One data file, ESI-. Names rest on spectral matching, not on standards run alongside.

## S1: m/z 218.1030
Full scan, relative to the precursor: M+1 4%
71.013 9 C3H3O2-
71.049 5 C4H7O- from *C(C)(C)CO
88.039 100 C3H6NO2-
99.044 2 C5H7O2-
146.081 52 C6H12NO3- from *NC(=O)C(O)C(C)(C)CO
218.103 40 precursor
C9H17NO5, seen as [M-H]-. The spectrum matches pantothenic acid, CC(C)(CO)C(O)C(=O)NCCC(=O)O (MSI level 2). Class: Organic oxygen compounds > Organooxygen compounds. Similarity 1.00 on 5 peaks. tR 3.3 min. CE 30.

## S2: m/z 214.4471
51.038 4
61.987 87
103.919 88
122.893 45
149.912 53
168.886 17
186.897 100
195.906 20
Unassigned. tR 2.5 min. CE 30.

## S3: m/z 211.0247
85.028 1
99.044 2
108.021 6
109.028 6 C6H5O2-
122.036 7
123.044 64 C7H7O2-
137.024 5 C7H5O3-
167.034 100 C8H7O4-
211.024 15 precursor
Ion C9H7O6-, likely [M-H]- of C9H8O6; structure open. Likely class: Benzene and substituted derivatives. tR 3.2 min. CE 30.
Structure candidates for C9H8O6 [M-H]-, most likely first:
4-(carboxymethyl)-2,5-dihydroxybenzoic acid, O=C(O)Cc1cc(O)c(C(=O)O)cc1O, p=35%
O=C(O)C(C(=O)O)c1ccc(O)c(O)c1 (in silico), p=6%
2-(carboxymethyl)-4,5-dihydroxybenzoic acid, O=C(O)Cc1cc(O)c(O)cc1C(=O)O, p=5%
not listed, p=54%

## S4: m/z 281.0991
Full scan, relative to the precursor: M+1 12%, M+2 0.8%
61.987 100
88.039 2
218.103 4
The ion is C9H17N2O8-. tR 3.3 min. CE 30.

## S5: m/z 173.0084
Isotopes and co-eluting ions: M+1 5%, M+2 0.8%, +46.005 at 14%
55.018 6 C3H3O-
57.033 3 C3H5O-
59.012 5 C2H3O2- acetate or sugar cross-ring ion
71.013 100 C3H3O2-
72.992 2 C2HO3-
73.028 4 C3H5O2-
83.013 7 C4H3O2-
85.028 4 C4H5O2-
93.033 2
99.008 46 C4H3O3-
99.924 2
111.008 1 C5H3O3-
111.044 6
111.080 2
112.987 15 C4HO4- from *C1OC(=O)C(=O)C1=O
115.003 3 C4H3O4-
117.018 3
124.987 17
129.018 2 C5H5O4-
142.998 70 C5H3O5-
155.034 4
173.008 33 precursor
Neutral formula C6H6O6 ([M-H]-); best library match Dehydroascorbic acid, SMILES O=C1C(=O)C(=O)OC1C(O)CO. Class: Organoheterocyclic compounds / Lactones. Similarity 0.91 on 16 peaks. tR 3.8 min. CE 30.

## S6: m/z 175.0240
59.013 19 C2H3O2-
71.013 28 C3H3O2-
72.992 2 C2HO3-
73.028 2 C3H5O2-
85.028 2 C4H5O2-
87.008 33 C3H3O3-
113.023 2 C5H5O3-
115.003 100 C4H3O4-
175.024 38 precursor
Putatively Ascorbic acid (C6H8O6, [M-H]-): OCC(O)C1OC(=O)C(O)=C1O Alternative with the same formula: OCC(O)c1oc(O)c(O)c1O. Class: Organoheterocyclic compounds / Dihydrofurans. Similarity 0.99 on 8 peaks. tR 2.8 min. CE 30.

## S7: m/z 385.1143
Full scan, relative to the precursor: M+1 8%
59.013 4
71.013 2
89.023 2
101.023 1
113.023 1
119.034 1
164.047 3
179.070 2
190.027 16 C10H6O4-•
205.050 100 C11H9O4-
205.096 1
221.082 2
223.061 15
247.061 5
265.072 3
325.093 2
385.114 6 precursor
Ion C17H21O10-, likely [M-H]- of C17H22O10; structure open. Likely class: Cinnamic acids and derivatives. tR 2.9 min. CE 30.
Structure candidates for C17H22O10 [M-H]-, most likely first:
Sinapoylhexoside, COc1cc(C=CC(=O)OC2OC(CO)C(O)C(O)C2O)cc(OC)c1O, p=22%
COc1cc(C=CC(=O)OC2C(O)OC(CO)C(O)C2O)cc(OC)c1O (in silico), p=12%
COc1cc(C=CC(=O)OC2C(O)C(O)OC(CO)C2O)cc(OC)c1O, p=4%
COc1cc(C=CC(=O)OCC2OC(O)C(O)C(O)C2O)cc(OC)c1O, p=3%
not listed, p=59%

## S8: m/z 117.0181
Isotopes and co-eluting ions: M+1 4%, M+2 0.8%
73.028 100 C3H5O2-
99.008 10 C4H3O3-
117.018 20 precursor
The ion is C4H5O4-. tR 4.0 min. CE 30.

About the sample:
Organism or sample type: Arabidopsis thaliana
Mass spectrometer: Thermo Q Exactive HF hybrid Orbitrap
Method: HILIC amide, negative mode
Material: plant tissue
Study: Arabidopsis Nit1 knockout metabolomics
Accession: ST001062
